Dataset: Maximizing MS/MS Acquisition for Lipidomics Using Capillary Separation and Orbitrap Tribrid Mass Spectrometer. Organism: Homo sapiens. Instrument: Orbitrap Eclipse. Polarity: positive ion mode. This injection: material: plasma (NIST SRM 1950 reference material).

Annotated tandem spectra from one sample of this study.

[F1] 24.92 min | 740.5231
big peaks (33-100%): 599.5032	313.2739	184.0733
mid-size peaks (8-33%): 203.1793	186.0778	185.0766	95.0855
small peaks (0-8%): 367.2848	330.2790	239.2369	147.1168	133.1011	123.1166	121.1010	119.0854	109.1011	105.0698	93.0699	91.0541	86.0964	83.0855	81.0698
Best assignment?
Ion formula C41H75NO8P+; adduct and structure open. Class: Glycerophospholipids. Estimated probability 1.00.
Assigned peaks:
- 599.5032 C39H67O4+ (loss of C2H8NO4P)
- 313.2739 C19H37O3+
- 203.1793 C15H23+
- 184.0733 C5H15NO4P+
- 133.1011 C10H13+
- 119.0854 C9H11+
- 109.1011 C8H13+
- 105.0698 C8H9+
- 95.0855 C7H11+
- 91.0541 C7H7+
- 86.0964 C5H12N+
- 81.0698 C6H9+

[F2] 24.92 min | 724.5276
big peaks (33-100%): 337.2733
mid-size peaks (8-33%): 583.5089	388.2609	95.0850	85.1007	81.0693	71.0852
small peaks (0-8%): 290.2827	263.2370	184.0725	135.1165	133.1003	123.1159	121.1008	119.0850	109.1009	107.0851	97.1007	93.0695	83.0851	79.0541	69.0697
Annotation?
C41H75NO7P+; most likely C41H74NO7P as [M+H]+. No structure assigned. Estimated probability 0.98.
Assigned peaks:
- 583.5089 C39H67O3+ (loss of C2H8NO4P)
- 337.2733 C21H37O3+
- 290.2827 C20H36N+
- 184.0725 C5H15NO4P+
- 109.1009 C8H13+
- 97.1007 C7H13+
- 95.0850 C7H11+
- 93.0695 C7H9+
- 85.1007 C6H13+
- 81.0693 C6H9+
- 71.0852 C5H11+
- 69.0697 C5H9+

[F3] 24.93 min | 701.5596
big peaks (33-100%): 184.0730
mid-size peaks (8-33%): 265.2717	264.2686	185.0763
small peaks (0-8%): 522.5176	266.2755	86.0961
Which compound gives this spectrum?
SM 34:2;O2, C39H77N2O6P, [M+H]+; sphingomyelin by its class-specific fragments.
Assigned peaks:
- 264.2686 C18H34N+
- 184.0730 C5H15NO4P+

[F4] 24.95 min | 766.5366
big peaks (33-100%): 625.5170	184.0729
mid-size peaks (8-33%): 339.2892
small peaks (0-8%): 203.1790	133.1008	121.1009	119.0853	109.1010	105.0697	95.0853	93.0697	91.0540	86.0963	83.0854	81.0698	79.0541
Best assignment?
Ion formula C43H77NO8P+; adduct and structure open. Estimated probability 1.00.
Assigned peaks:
- 625.5170 C41H69O4+ (loss of C2H8NO4P)
- 339.2892 C21H39O3+
- 184.0729 C5H15NO4P+
- 95.0853 C7H11+
- 86.0963 C5H12N+
- 81.0698 C6H9+

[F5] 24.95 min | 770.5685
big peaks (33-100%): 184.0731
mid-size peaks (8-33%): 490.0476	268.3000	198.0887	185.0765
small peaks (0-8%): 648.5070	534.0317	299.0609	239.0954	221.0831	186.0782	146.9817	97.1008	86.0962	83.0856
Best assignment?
C43H81NO8P+; most likely C43H80NO8P as [M+H]+. No structure assigned. Estimated probability 0.94.
Assigned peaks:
- 268.3000 C18H38N+
- 198.0887 C6H17NO4P+
- 184.0731 C5H15NO4P+
- 97.1008 C7H13+
- 86.0962 C5H12N+

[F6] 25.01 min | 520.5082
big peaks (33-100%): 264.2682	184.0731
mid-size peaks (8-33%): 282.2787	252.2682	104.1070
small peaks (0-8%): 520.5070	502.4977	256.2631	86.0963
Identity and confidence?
Fragments are those of a ceramide. Mass fits Cer 18:1;O2/16:0, C34H67NO3, as [M+H-H2O]+.
Assigned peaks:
- 520.5070 C34H66NO2+ (precursor)
- 282.2787 C18H36NO+
- 264.2682 C18H34N+
- 252.2682 C17H34N+

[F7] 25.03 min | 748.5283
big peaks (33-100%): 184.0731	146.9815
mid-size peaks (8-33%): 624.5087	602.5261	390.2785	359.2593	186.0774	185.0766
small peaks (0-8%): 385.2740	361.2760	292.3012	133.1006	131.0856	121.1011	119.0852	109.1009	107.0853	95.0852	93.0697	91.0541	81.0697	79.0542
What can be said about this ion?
Ion formula C43H75NO7P+; adduct and structure open. Class: Glycerophospholipids. Estimated probability 0.96.
Assigned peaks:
- 624.5087 C37H71NO4P+ (loss of C6H4O3)
- 390.2785 C27H36NO+
- 359.2593 C26H33N+•
- 184.0731 C5H15NO4P+
- 131.0856 C10H11+
- 119.0852 C9H11+
- 109.1009 C8H13+
- 107.0853 C8H11+
- 95.0852 C7H11+
- 93.0697 C7H9+
- 91.0541 C7H7+
- 81.0697 C6H9+
- 79.0542 C6H7+

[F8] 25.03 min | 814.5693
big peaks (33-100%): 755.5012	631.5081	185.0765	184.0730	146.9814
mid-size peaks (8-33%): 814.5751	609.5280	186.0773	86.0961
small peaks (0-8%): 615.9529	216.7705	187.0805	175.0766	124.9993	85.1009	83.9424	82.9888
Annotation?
Ion formula C46H82NNaO7P+; adduct and structure open. Class: Glycerophospholipids. Estimated probability 0.91.
Assigned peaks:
- 814.5751 C46H82NNaO7P+ (precursor)
- 631.5081 C43H67O3+ (loss of C3H15NNaO4P)
- 146.9814 C2H5NaO4P+
- 86.0961 C5H12N+
- 85.1009 C6H13+

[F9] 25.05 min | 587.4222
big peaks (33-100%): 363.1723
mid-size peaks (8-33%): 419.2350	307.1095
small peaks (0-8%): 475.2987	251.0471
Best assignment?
C36H60O4P+; most likely C36H59O4P as [M+H]+. No structure assigned. Estimated probability 0.98.
Structure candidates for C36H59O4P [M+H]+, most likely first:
- bis(2,4,6-tritert-butylphenyl) hydrogen phosphate, CC(C)(C)c1cc(C(C)(C)C)c(OP(=O)(O)Oc2c(C(C)(C)C)cc(C(C)(C)C)cc2C(C)(C)C)c(C(C)(C)C)c1: 0.12
- bis(2,4-ditert-butylphenyl) octyl phosphate, CCCCCCCCOP(=O)(Oc1ccc(C(C)(C)C)cc1C(C)(C)C)Oc1ccc(C(C)(C)C)cc1C(C)(C)C: 0.09
- not listed: 0.79
Assigned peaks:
- 363.1723 C20H28O4P+
- 307.1095 C16H20O4P+

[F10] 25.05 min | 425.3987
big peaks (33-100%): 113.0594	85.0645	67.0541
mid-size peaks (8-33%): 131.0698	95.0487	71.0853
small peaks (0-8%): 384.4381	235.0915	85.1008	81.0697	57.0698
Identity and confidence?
Ion C27H53O3+; neutral C27H52O3, RDBE 2; structure open.
Assigned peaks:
- 131.0698 C6H11O3+
- 113.0594 C6H9O2+
- 95.0487 C6H7O+
- 85.1008 C6H13+
- 85.0645 C5H9O+
- 81.0697 C6H9+
- 71.0853 C5H11+
- 67.0541 C5H7+
- 57.0698 C4H9+

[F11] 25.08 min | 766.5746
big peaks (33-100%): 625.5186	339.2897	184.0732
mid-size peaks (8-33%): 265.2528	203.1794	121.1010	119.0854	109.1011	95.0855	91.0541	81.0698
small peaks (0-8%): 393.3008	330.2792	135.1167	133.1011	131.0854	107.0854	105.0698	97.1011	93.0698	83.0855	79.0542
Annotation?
ether phosphatidylcholine; PC O-36:5; C44H80NO7P; [M+H]+.
Assigned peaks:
- 625.5186 C41H69O4+ (loss of C3H12NO3P)
- 339.2897 C21H39O3+
- 330.2792 C22H36NO+
- 265.2528 C18H33O+
- 203.1794 C15H23+
- 184.0732 C5H15NO4P+
- 135.1167 C10H15+
- 133.1011 C10H13+
- 131.0854 C10H11+
- 121.1010 C9H13+
- 119.0854 C9H11+
- 109.1011 C8H13+
- 107.0854 C8H11+
- 105.0698 C8H9+
- 97.1011 C7H13+
- 95.0855 C7H11+
- 93.0698 C7H9+
- 91.0541 C7H7+
- 83.0855 C6H11+
- 81.0698 C6H9+
- 79.0542 C6H7+

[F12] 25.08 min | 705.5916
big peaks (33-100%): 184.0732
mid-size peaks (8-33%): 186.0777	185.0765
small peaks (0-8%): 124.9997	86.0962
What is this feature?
[M+H]+ of SM 34:0;O2, C39H81N2O6P (rule-based lipid annotation).
Assigned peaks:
- 184.0732 C5H15NO4P+
